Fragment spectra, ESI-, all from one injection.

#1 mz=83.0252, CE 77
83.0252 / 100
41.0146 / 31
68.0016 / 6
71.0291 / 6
C3H3N2O-; most likely C3H4N2O as [M-H]-. No structure assigned. Estimated probability 0.96. Retention 646 s.
Peak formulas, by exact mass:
  83.0252 = C3H3N2O- (precursor)
  68.0016 = C2N2O-•
Possible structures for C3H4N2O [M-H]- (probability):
  N-cyanoacetamide, CC(=O)NC#N (36%)
  none of these (64%)

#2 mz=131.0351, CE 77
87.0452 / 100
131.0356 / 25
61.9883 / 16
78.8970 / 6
Ion formula C5H7O4-; adduct and structure open. Estimated probability 1.00. Retention 649 s.
Peak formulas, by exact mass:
  131.0356 = C5H7O4- (precursor)
  87.0452 = C4H7O2- loss of CO2

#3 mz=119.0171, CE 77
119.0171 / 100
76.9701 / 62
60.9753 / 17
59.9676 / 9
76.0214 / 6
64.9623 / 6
Best ion formula, uncertain: C4H7O2S-. Class: Sulfonyls. Estimated probability 0.51. Retention 649 s.
Peak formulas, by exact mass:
  119.0171 = C4H7O2S- (precursor)
  76.9701 = CHO2S- loss of C3H6
  60.9753 = CHOS- loss of C3H6O

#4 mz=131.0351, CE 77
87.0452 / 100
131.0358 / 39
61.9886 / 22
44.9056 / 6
Ion formula C5H7O4-; adduct and structure open. Estimated probability 0.99. Retention 653 s.
Peak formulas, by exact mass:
  131.0358 = C5H7O4- (precursor)
  87.0452 = C4H7O2- loss of CO2

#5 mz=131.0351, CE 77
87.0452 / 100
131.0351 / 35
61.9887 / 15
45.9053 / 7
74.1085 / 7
Ion formula C5H7O4-; adduct and structure open. Estimated probability 0.97. Retention 661 s.
Peak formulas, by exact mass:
  131.0351 = C5H7O4- (precursor)
  87.0452 = C4H7O2- loss of CO2

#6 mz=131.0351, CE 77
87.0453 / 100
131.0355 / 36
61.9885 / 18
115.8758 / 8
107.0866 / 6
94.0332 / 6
Ion formula C5H7O4-; adduct and structure open. Estimated probability 0.95. Retention 664 s.
Peak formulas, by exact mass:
  131.0355 = C5H7O4- (precursor)
  87.0453 = C4H7O2- loss of CO2

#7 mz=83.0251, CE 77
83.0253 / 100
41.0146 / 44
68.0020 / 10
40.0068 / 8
C3H3N2O-; most likely C3H4N2O as [M-H]-. No structure assigned. Estimated probability 0.99. Retention 665 s.
Peak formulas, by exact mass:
  83.0253 = C3H3N2O- (precursor)
  68.0020 = C2N2O-•
Possible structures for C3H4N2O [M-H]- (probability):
  N-cyanoacetamide, CC(=O)NC#N (43%)
  none of these (57%)

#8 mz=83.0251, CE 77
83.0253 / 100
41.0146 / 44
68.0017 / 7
C3H3N2O-; most likely C3H4N2O as [M-H]-. No structure assigned. Estimated probability 0.98. Retention 669 s.
Peak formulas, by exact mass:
  83.0253 = C3H3N2O- (precursor)
  68.0017 = C2N2O-•
Possible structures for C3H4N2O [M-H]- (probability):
  N-cyanoacetamide, CC(=O)NC#N (43%)
  none of these (57%)

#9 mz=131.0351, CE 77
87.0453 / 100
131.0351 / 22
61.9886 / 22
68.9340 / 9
Ion formula C5H7O4-; adduct and structure open. Estimated probability 0.96. Retention 672 s.
Peak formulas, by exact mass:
  131.0351 = C5H7O4- (precursor)
  87.0453 = C4H7O2- loss of CO2

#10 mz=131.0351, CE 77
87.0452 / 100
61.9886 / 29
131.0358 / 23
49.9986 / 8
Ion formula C5H7O4-; adduct and structure open. Estimated probability 0.95. Retention 676 s.
Peak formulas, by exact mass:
  131.0358 = C5H7O4- (precursor)
  87.0452 = C4H7O2- loss of CO2

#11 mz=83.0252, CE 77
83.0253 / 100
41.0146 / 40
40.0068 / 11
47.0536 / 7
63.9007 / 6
C3H3N2O-; most likely C3H4N2O as [M-H]-. No structure assigned. Estimated probability 0.97. Retention 676 s.

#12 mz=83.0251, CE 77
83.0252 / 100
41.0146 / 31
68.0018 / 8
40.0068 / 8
C3H3N2O-; most likely C3H4N2O as [M-H]-. No structure assigned. Estimated probability 0.99. Retention 680 s.
Peak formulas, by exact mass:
  83.0252 = C3H3N2O- (precursor)
  68.0018 = C2N2O-•
Possible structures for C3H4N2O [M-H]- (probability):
  N-cyanoacetamide, CC(=O)NC#N (43%)
  none of these (57%)

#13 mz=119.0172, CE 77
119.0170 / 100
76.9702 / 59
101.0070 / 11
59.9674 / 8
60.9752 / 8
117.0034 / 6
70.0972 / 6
Best ion formula, uncertain: C4H7O2S-. Class: Sulfonyls. Estimated probability 0.51. Retention 683 s.
Peak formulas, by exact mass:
  119.0170 = C4H7O2S- (precursor)
  101.0070 = C4H5OS- loss of H2O
  76.9702 = CHO2S- loss of C3H6
  60.9752 = CHOS- loss of C3H6O

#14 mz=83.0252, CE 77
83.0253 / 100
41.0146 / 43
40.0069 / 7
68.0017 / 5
C3H3N2O-; most likely C3H4N2O as [M-H]-. No structure assigned. Estimated probability 0.99. Retention 684 s.
Peak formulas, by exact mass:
  83.0253 = C3H3N2O- (precursor)
  68.0017 = C2N2O-•
Possible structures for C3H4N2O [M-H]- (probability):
  N-cyanoacetamide, CC(=O)NC#N (43%)
  none of these (57%)

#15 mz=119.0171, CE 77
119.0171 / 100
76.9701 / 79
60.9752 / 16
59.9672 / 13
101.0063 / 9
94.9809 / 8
Best ion formula, uncertain: C4H7O2S-. Class: Sulfonyls. Estimated probability 0.51. Retention 687 s.
Peak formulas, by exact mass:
  119.0171 = C4H7O2S- (precursor)
  101.0063 = C4H5OS- loss of H2O
  76.9701 = CHO2S- loss of C3H6
  60.9752 = CHOS- loss of C3H6O

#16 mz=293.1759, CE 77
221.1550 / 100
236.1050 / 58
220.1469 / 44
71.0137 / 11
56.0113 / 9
The ion is best explained as C17H25O4-. Retention 690 s.
Peak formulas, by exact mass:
  236.1050 = C13H16O4-•
  221.1550 = C14H21O2- loss of C3H4O2
  220.1469 = C14H20O2-•
  71.0137 = C3H3O2-

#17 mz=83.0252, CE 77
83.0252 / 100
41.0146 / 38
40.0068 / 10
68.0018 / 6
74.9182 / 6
C3H3N2O-; most likely C3H4N2O as [M-H]-. No structure assigned. Estimated probability 0.98. Retention 691 s.
Peak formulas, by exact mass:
  83.0252 = C3H3N2O- (precursor)
  68.0018 = C2N2O-•
Possible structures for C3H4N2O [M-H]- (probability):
  N-cyanoacetamide, CC(=O)NC#N (43%)
  none of these (57%)

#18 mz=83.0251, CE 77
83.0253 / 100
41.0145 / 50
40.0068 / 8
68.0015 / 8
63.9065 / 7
C3H3N2O-; most likely C3H4N2O as [M-H]-. No structure assigned. Estimated probability 0.99. Retention 698 s.
Peak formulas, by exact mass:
  83.0253 = C3H3N2O- (precursor)
  68.0015 = C2N2O-•
Possible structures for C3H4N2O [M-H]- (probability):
  N-cyanoacetamide, CC(=O)NC#N (43%)
  none of these (57%)

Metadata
Acquired on: Thermo Orbitrap Exploris 240
This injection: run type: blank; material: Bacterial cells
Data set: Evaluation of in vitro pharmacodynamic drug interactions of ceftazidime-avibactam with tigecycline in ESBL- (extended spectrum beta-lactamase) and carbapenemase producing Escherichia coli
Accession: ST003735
